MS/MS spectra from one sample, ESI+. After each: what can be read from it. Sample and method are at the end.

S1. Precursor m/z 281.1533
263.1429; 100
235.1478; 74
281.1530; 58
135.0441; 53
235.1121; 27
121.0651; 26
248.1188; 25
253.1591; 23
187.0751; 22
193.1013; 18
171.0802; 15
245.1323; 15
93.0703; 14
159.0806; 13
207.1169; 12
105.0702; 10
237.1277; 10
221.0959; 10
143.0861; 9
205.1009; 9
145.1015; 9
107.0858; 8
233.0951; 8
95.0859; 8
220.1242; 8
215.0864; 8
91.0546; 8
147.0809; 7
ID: Composition C19H21O2+; not identified further. Observed at 181 s.
Fragment ions: 281.1530 precursor; 263.1429 C19H19O+ (H2O lost); 253.1591 C18H21O+ (CO lost); 245.1323 C19H17+ (2 H2O lost); 237.1277 C17H17O+ (C2H4O lost); 235.1478 C18H19+ (CH2O2 lost); 235.1121 C17H15O+ (C2H6O lost); 221.0959 C16H13O+ (C3H8O lost); 215.0864 C17H11+ (C2H10O2 lost); 207.1169 C16H15+ (C3H6O2 lost); 205.1009 C16H13+ (C3H8O2 lost); 193.1013 C15H13+ (C4H8O2 lost); 187.0751 C12H11O2+ (C7H10 lost); 171.0802 C12H11O+; 159.0806 C11H11O+; 147.0809 C10H11O+; 145.1015 C11H13+; 143.0861 C11H11+; 135.0441 C8H7O2+; 121.0651 C8H9O+; 107.0858 C8H11+; 105.0702 C8H9+; 95.0859 C7H11+; 93.0703 C7H9+; 91.0546 C7H7+

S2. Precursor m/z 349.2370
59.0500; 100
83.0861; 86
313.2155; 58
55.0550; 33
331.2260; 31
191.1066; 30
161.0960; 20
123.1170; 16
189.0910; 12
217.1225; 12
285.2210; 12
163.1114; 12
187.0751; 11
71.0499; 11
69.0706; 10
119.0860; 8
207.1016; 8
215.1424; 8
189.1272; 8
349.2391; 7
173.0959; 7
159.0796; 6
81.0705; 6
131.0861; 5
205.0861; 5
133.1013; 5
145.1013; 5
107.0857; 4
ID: C21H33O4+; most likely C21H32O4 as [M+H]+. No structure assigned. Observed at 189 s.
Fragment ions: 349.2391 precursor; 285.2210 C20H29O+ (CH2O2 + H2O lost); 217.1225 C14H17O2+; 207.1016 C12H15O3+; 205.0861 C12H13O3+; 191.1066 C12H15O2+; 189.1272 C13H17O+; 189.0910 C12H13O2+; 187.0751 C12H11O2+; 173.0959 C12H13O+; 163.1114 C11H15O+; 161.0960 C11H13O+; 145.1013 C11H13+; 133.1013 C10H13+; 131.0861 C10H11+; 123.1170 C9H15+; 119.0860 C9H11+; 107.0857 C8H11+; 83.0861 C6H11+; 81.0705 C6H9+; 71.0499 C4H7O+; 69.0706 C5H9+; 59.0500 C3H7O+; 55.0550 C4H7+

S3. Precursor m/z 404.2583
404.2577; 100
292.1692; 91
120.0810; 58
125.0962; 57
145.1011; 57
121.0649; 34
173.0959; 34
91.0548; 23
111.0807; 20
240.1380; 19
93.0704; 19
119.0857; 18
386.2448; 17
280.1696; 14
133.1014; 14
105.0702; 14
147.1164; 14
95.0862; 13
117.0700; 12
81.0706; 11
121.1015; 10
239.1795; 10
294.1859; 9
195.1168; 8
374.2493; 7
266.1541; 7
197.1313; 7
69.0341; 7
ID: Tentative composition C27H34NO2+. Observed at 189 s.
Fragment ions: 404.2577 precursor; 374.2493 C26H32NO+ (CH2O lost); 294.1859 C20H24NO+; 292.1692 C20H22NO+; 280.1696 C19H22NO+; 266.1541 C18H20NO+; 240.1380 C16H18NO+; 239.1795 C18H23+; 195.1168 C15H15+; 173.0959 C12H13O+; 147.1164 C11H15+; 145.1011 C11H13+; 133.1014 C10H13+; 125.0962 C8H13O+; 121.1015 C9H13+; 121.0649 C8H9O+; 120.0810 C8H10N+; 119.0857 C9H11+; 117.0700 C9H9+; 111.0807 C7H11O+; 105.0702 C8H9+; 95.0862 C7H11+; 93.0704 C7H9+; 91.0548 C7H7+; 81.0706 C6H9+; 69.0341 C4H5O+

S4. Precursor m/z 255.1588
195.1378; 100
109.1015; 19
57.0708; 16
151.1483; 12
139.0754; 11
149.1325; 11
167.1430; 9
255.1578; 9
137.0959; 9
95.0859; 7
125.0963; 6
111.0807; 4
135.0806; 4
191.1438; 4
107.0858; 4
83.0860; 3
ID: C14H23O4+; most likely C14H22O4 as [M+H]+. No structure assigned. Observed at 185 s.
Fragment ions: 255.1578 precursor; 195.1378 C12H19O2+ (C2H4O2 lost); 167.1430 C11H19O+ (C3H4O3 lost); 151.1483 C11H19+; 149.1325 C11H17+; 139.0754 C8H11O2+; 137.0959 C9H13O+; 135.0806 C9H11O+; 125.0963 C8H13O+; 111.0807 C7H11O+; 109.1015 C8H13+; 95.0859 C7H11+; 57.0708 C4H9+

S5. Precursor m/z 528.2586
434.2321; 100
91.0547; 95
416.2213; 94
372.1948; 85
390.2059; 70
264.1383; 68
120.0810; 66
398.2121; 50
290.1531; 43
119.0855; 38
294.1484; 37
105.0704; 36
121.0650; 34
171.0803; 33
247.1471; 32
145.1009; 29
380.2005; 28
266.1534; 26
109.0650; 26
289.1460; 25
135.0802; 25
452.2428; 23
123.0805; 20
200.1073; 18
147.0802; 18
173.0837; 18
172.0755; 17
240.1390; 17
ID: C29H38NO8+; most likely C29H37NO8 as [M+H]+. No structure assigned. Likely class: Isoindoles and derivatives. Observed at 186 s.
Structure candidates for C29H37NO8 [M+H]+, most likely first: COC(=O)OC12C(=O)NC(Cc3ccccc3)C1C(C)C1(C)OC1C2C=CCC(C)C(=O)C(C)(O)CC=O: 0.15; Cytochalasin Z19, C=C1C(C)C2C(Cc3ccccc3)NC(=O)C2(OC(=O)OC)C(C=CCC(C)C(=O)C(C)(O)CC=O)C1O: 0.06; something else: 0.79
Fragment ions: 452.2428 C27H34NO5+ (C2H4O3 lost); 434.2321 C27H32NO4+ (C2H6O4 lost); 416.2213 C27H30NO3+; 398.2121 C27H28NO2+; 390.2059 C25H28NO3+; 380.2005 C27H26NO+; 372.1948 C22H28O5+•; 294.1484 C19H20NO2+; 290.1531 C17H22O4+•; 289.1460 C20H19NO+•; 266.1534 C18H20NO+; 264.1383 C18H18NO+; 240.1390 C16H18NO+; 200.1073 C13H14NO+; 173.0837 C11H11NO+•; 172.0755 C11H10NO+; 171.0803 C12H11O+; 147.0802 C10H11O+; 145.1009 C11H13+; 135.0802 C9H11O+; 123.0805 C8H11O+; 121.0650 C8H9O+; 120.0810 C8H10N+; 119.0855 C9H11+; 109.0650 C7H9O+; 105.0704 C8H9+; 91.0547 C7H7+

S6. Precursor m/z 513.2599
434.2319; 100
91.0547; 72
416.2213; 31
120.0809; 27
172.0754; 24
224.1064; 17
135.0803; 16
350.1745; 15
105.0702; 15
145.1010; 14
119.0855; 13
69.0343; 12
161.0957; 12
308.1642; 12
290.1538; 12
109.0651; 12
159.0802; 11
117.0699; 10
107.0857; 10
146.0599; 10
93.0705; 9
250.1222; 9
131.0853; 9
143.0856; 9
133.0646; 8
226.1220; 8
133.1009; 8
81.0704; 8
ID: C28H37N2O7+; most likely C28H33NO7 as [M+NH4]+. No structure assigned. Observed at 175 s.
Structure candidates for C28H33NO7 [M+NH4]+, most likely first: CC1=C(C)C2C(Cc3ccccc3)NC(=O)C23OC(=O)OC=CC(C)(O)C(=O)C(C)CC=CC3C1O: 0.08; Cytochalasine, CC1CC=CC2C3OC3(C)C(C)C3C(Cc4ccccc4)NC(=O)C23OC(=O)OC=CC(C)(O)C1=O: 0.07; something else: 0.85
Fragment ions: 434.2319 C27H32NO4+ (CH5NO3 lost); 416.2213 C27H30NO3+ (CH7NO4 lost); 350.1745 C22H24NO3+; 308.1642 C20H22NO2+; 290.1538 C20H20NO+; 250.1222 C17H16NO+; 172.0754 C11H10NO+; 161.0957 C11H13O+; 159.0802 C11H11O+; 146.0599 C9H8NO+; 145.1010 C11H13+; 143.0856 C11H11+; 135.0803 C9H11O+; 133.1009 C10H13+; 133.0646 C9H9O+; 131.0853 C10H11+; 120.0809 C8H10N+; 119.0855 C9H11+; 117.0699 C9H9+; 109.0651 C7H9O+; 107.0857 C8H11+; 105.0702 C8H9+; 93.0705 C7H9+; 91.0547 C7H7+; 81.0704 C6H9+; 69.0343 C4H5O+

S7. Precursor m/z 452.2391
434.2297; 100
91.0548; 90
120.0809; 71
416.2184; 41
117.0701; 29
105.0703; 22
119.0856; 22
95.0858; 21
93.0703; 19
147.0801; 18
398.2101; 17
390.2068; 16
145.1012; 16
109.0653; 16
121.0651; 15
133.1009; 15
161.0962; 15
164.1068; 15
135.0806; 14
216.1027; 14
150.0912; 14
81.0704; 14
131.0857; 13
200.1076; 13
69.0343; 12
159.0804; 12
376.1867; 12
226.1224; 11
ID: Precursor ion composition C22H34N3O7+; no structure assigned. Observed at 190 s.
Fragment ions: 434.2297 C22H32N3O6+ (H2O lost); 416.2184 C22H30N3O5+ (2 H2O lost); 398.2101 C22H28N3O4+ (3 H2O lost); 376.1867 C19H26N3O5+ (C3H8O2 lost); 226.1224 C15H16NO+; 216.1027 C13H14NO2+; 200.1076 C13H14NO+; 164.1068 C10H14NO+; 161.0962 C11H13O+; 159.0804 C11H11O+; 150.0912 C9H12NO+; 147.0801 C10H11O+; 145.1012 C11H13+; 135.0806 C9H11O+; 133.1009 C10H13+; 131.0857 C10H11+; 121.0651 C8H9O+; 120.0809 C8H10N+; 119.0856 C9H11+; 117.0701 C9H9+; 109.0653 C7H9O+; 105.0703 C8H9+; 95.0858 C7H11+; 93.0703 C7H9+; 91.0548 C7H7+; 81.0704 C6H9+; 69.0343 C4H5O+

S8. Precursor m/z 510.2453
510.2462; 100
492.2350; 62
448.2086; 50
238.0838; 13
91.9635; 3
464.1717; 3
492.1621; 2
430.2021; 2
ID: Level 4: C27H37NNaO7+. Observed at 173 s.
Fragment ions: 510.2462 precursor; 492.2350 C27H35NNaO6+ (H2O lost); 448.2086 C25H31NNaO5+ (C2H6O2 lost); 238.0838 C13H13NNaO2+

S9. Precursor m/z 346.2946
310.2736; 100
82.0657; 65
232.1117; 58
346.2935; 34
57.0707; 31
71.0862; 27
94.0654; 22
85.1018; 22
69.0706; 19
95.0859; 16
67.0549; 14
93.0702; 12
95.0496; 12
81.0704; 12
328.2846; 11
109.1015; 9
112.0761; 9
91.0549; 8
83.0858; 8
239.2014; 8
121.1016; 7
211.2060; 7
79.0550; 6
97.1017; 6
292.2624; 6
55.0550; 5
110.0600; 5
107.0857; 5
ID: C19H40NO4+; most likely C19H39NO4 as [M+H]+. No structure assigned. Observed at 174 s.
Fragment ions: 346.2935 precursor; 328.2846 C19H38NO3+ (H2O lost); 310.2736 C19H36NO2+ (2 H2O lost); 211.2060 C14H27O+; 121.1016 C9H13+; 112.0761 C6H10NO+; 110.0600 C6H8NO+; 109.1015 C8H13+; 107.0857 C8H11+; 97.1017 C7H13+; 95.0859 C7H11+; 95.0496 C6H7O+; 94.0654 C6H8N+; 93.0702 C7H9+; 91.0549 C7H7+; 85.1018 C6H13+; 83.0858 C6H11+; 82.0657 C5H8N+; 81.0704 C6H9+; 79.0550 C6H7+; 71.0862 C5H11+; 69.0706 C5H9+; 67.0549 C5H7+; 57.0707 C4H9+; 55.0550 C4H7+

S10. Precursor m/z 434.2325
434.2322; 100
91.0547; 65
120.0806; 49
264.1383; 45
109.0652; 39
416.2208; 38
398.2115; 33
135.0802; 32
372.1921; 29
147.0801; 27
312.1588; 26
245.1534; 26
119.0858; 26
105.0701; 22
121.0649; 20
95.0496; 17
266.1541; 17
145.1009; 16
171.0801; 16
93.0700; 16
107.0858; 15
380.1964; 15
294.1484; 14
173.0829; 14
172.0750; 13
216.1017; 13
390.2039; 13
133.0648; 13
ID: Composition C27H32NO4+; not identified further. May be an in-source fragment. Observed at 168 s.
Fragment ions: 434.2322 precursor; 398.2115 C27H28NO2+ (2 H2O lost); 294.1484 C19H20NO2+; 266.1541 C18H20NO+; 264.1383 C18H18NO+; 245.1534 C16H21O2+; 216.1017 C13H14NO2+; 173.0829 C11H11NO+•; 171.0801 C12H11O+; 147.0801 C10H11O+; 145.1009 C11H13+; 135.0802 C9H11O+; 133.0648 C9H9O+; 121.0649 C8H9O+; 120.0806 C8H10N+; 119.0858 C9H11+; 109.0652 C7H9O+; 107.0858 C8H11+; 105.0701 C8H9+; 95.0496 C6H7O+; 93.0700 C7H9+; 91.0547 C7H7+

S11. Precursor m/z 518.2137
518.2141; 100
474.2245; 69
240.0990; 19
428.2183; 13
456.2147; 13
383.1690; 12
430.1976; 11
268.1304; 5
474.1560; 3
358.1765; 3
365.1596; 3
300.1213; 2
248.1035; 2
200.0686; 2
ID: Composition C28H33NNaO7+; not identified further. Likely class: Cytochalasans. Observed at 176 s.
Fragment ions: 518.2141 precursor; 474.2245 C27H33NNaO5+ (CO2 lost); 456.2147 C27H31NNaO4+ (CH2O3 lost); 365.1596 C19H25O7+; 268.1304 C15H19NNaO2+; 240.0990 C12H16O5+•

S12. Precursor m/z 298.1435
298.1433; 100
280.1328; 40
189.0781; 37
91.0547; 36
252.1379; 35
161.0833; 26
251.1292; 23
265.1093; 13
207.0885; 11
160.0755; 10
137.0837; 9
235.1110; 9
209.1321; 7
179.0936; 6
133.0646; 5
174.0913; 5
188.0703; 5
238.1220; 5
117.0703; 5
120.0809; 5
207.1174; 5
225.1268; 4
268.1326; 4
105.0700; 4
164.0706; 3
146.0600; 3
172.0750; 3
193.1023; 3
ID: C18H20NO3+; most likely C18H19NO3 as [M+H]+. No structure assigned. Observed at 179 s.
Fragment ions: 298.1433 precursor; 280.1328 C18H18NO2+ (H2O lost); 265.1093 C17H15NO2+•; 252.1379 C17H18NO+ (CH2O2 lost); 209.1321 C16H17+ (C2H3NO3 lost); 207.1174 C16H15+ (C2H5NO3 lost); 193.1023 C15H13+; 189.0781 C11H11NO2+•; 188.0703 C11H10NO2+; 179.0936 C10H13NO2+•; 174.0913 C11H12NO+; 164.0706 C9H10NO2+; 161.0833 C10H11NO+•; 160.0755 C10H10NO+; 146.0600 C9H8NO+; 137.0837 C8H11NO+•; 133.0646 C9H9O+; 120.0809 C8H10N+; 117.0703 C9H9+; 105.0700 C8H9+; 91.0547 C7H7+

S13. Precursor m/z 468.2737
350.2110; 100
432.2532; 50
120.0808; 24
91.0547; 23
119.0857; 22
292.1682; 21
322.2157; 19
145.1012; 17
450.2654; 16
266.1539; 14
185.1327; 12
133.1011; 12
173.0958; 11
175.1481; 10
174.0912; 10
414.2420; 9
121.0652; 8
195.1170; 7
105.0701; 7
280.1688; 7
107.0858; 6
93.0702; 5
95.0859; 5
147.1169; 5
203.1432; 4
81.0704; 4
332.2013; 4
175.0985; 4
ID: Composition C28H38NO5+; not identified further. Observed at 185 s.
Fragment ions: 450.2654 C28H36NO4+ (H2O lost); 432.2532 C28H34NO3+ (2 H2O lost); 350.2110 C23H28NO2+; 322.2157 C19H30O4+•; 292.1682 C17H24O4+•; 266.1539 C18H20NO+; 203.1432 C14H19O+; 195.1170 C15H15+; 185.1327 C14H17+; 175.1481 C13H19+; 174.0912 C11H12NO+; 173.0958 C12H13O+; 147.1169 C11H15+; 145.1012 C11H13+; 133.1011 C10H13+; 121.0652 C8H9O+; 120.0808 C8H10N+; 119.0857 C9H11+; 107.0858 C8H11+; 105.0701 C8H9+; 95.0859 C7H11+; 93.0702 C7H9+; 91.0547 C7H7+; 81.0704 C6H9+

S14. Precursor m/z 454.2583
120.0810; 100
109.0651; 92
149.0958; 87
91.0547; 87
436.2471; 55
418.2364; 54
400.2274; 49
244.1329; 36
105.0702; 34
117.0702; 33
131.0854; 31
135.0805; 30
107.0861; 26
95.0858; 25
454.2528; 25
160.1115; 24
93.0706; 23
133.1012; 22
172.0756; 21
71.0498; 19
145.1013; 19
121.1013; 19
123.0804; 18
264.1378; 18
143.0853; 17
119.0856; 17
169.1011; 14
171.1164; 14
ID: Composition C27H36NO5+; not identified further. Observed at 177 s.
Fragment ions: 400.2274 C27H30NO2+ (3 H2O lost); 244.1329 C15H18NO2+; 172.0756 C11H10NO+; 171.1164 C13H15+; 169.1011 C13H13+; 160.1115 C11H14N+; 149.0958 C10H13O+; 145.1013 C11H13+; 143.0853 C11H11+; 135.0805 C9H11O+; 133.1012 C10H13+; 131.0854 C10H11+; 123.0804 C8H11O+; 121.1013 C9H13+; 120.0810 C8H10N+; 119.0856 C9H11+; 117.0702 C9H9+; 109.0651 C7H9O+; 107.0861 C8H11+; 105.0702 C8H9+; 95.0858 C7H11+; 93.0706 C7H9+; 91.0547 C7H7+; 71.0498 C4H7O+

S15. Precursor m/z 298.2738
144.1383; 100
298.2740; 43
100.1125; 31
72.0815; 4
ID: Spiroxamine, CCCN(CC)CC1COC2(CCC(C(C)(C)C)CC2)O1; C18H35NO2, [M+H]+. No standard was run. Likely class: Organooxygen compounds. Observed at 187 s.
Structure candidates for C18H35NO2 [M+H]+, most likely first: Spiroxamine, CCCN(CC)CC1COC2(CCC(C(C)(C)C)CC2)O1: 0.93; something else: 0.07
Fragment ions: 298.2740 precursor; 144.1383 C8H18NO+; 100.1125 C6H14N+ from *CN(CC)CCC

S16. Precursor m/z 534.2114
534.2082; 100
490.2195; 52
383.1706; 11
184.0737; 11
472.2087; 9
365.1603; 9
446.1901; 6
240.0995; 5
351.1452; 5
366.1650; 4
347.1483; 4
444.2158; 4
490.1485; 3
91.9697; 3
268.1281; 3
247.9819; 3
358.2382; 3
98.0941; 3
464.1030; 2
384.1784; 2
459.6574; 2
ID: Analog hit: Cytochalasine | CC1CC=CC2C3OC3(C)C(C)C3C(Cc4ccccc4)N=C(O)C23OC(=O)OC=CC(C)(O)C1=O | [M+Na]+ | delta +15.9949 | +O. Ion C28H33NNaO8+, neutral C28H33NO8. Probably an extra oxygen (hydroxylated or oxidized form); the site is not known. The formula is firmer than the structure. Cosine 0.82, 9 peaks. Observed at 181 s.
Fragment ions: 534.2082 precursor; 490.2195 C27H33NNaO6+ (CO2 lost); 444.2158 C26H31NNaO4+ (C2H2O4 lost); 383.1706 C19H27O8+; 365.1603 C19H25O7+; 240.0995 C13H15NNaO2+

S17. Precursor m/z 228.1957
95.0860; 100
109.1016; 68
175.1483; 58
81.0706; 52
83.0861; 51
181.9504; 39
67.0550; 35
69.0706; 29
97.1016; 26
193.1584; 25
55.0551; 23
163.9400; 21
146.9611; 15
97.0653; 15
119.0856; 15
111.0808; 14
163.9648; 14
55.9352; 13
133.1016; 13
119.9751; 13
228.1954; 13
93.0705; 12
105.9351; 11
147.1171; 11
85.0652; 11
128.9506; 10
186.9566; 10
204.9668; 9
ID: Composition C13H26NO2+; not identified further. Observed at 180 s.
Fragment ions: 228.1954 precursor; 193.1584 C13H21O+ (H2O + NH3 lost); 175.1483 C13H19+ (2 H2O + NH3 lost); 147.1171 C11H15+ (C2H11NO2 lost); 133.1016 C10H13+ (C3H13NO2 lost); 119.0856 C9H11+; 111.0808 C7H11O+; 109.1016 C8H13+; 97.1016 C7H13+; 97.0653 C6H9O+; 95.0860 C7H11+; 93.0705 C7H9+; 85.0652 C5H9O+; 83.0861 C6H11+; 81.0706 C6H9+; 69.0706 C5H9+; 67.0550 C5H7+; 55.0551 C4H7+

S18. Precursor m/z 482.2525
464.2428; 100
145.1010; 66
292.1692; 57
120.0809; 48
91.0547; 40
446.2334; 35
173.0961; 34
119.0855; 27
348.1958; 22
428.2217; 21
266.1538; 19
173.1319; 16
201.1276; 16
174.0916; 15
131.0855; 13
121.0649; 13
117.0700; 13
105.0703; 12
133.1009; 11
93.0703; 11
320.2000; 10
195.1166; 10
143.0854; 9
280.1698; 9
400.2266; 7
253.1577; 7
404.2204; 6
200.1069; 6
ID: Composition C28H36NO6+; not identified further. Observed at 183 s.
Fragment ions: 464.2428 C28H34NO5+ (H2O lost); 446.2334 C28H32NO4+ (2 H2O lost); 428.2217 C28H30NO3+ (3 H2O lost); 400.2266 C27H30NO2+ (CH6O4 lost); 348.1958 C23H26NO2+; 292.1692 C20H22NO+; 280.1698 C19H22NO+; 266.1538 C18H20NO+; 201.1276 C14H17O+; 200.1069 C13H14NO+; 195.1166 C15H15+; 174.0916 C11H12NO+; 173.0961 C12H13O+; 145.1010 C11H13+; 143.0854 C11H11+; 133.1009 C10H13+; 131.0855 C10H11+; 121.0649 C8H9O+; 120.0809 C8H10N+; 119.0855 C9H11+; 117.0700 C9H9+; 105.0703 C8H9+; 93.0703 C7H9+; 91.0547 C7H7+

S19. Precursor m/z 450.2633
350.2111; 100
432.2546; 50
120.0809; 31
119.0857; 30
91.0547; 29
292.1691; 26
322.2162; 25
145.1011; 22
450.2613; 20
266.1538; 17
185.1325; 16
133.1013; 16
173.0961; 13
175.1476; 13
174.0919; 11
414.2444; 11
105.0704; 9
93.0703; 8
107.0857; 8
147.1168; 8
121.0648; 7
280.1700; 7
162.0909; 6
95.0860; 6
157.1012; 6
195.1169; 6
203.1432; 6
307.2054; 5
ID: Composition C28H36NO4+; not identified further. Observed at 185 s.
Fragment ions: 450.2613 precursor; 432.2546 C28H34NO3+ (H2O lost); 414.2444 C28H32NO2+ (2 H2O lost); 350.2111 C23H28NO2+; 322.2162 C22H28NO+; 307.2054 C22H27O+; 292.1691 C20H22NO+; 280.1700 C19H22NO+; 266.1538 C18H20NO+; 203.1432 C14H19O+; 195.1169 C15H15+; 185.1325 C14H17+; 175.1476 C13H19+; 174.0919 C11H12NO+; 173.0961 C12H13O+; 162.0909 C10H12NO+; 157.1012 C12H13+; 147.1168 C11H15+; 145.1011 C11H13+; 133.1013 C10H13+; 121.0648 C8H9O+; 120.0809 C8H10N+; 119.0857 C9H11+; 107.0857 C8H11+; 105.0704 C8H9+; 95.0860 C7H11+; 93.0703 C7H9+; 91.0547 C7H7+

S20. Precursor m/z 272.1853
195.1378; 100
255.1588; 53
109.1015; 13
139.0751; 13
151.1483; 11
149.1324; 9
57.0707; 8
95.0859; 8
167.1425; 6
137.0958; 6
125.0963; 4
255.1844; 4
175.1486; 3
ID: Composition C14H26NO4+; not identified further. Observed at 185 s.
Fragment ions: 255.1588 C14H23O4+ (NH3 lost); 195.1378 C12H19O2+ (C2H7NO2 lost); 167.1425 C11H19O+; 151.1483 C11H19+; 149.1324 C11H17+; 139.0751 C8H11O2+; 137.0958 C9H13O+; 125.0963 C8H13O+; 109.1015 C8H13+; 95.0859 C7H11+; 57.0707 C4H9+

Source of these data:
Sample origin: Solanum tuberosum
Mass spectrometer: Orbitrap
Study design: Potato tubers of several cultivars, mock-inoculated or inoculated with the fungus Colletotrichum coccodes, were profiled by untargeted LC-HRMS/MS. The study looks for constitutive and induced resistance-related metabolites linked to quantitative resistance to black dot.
Material: tuber skin (periderm)
Extract: methanol with 1% acetic acid
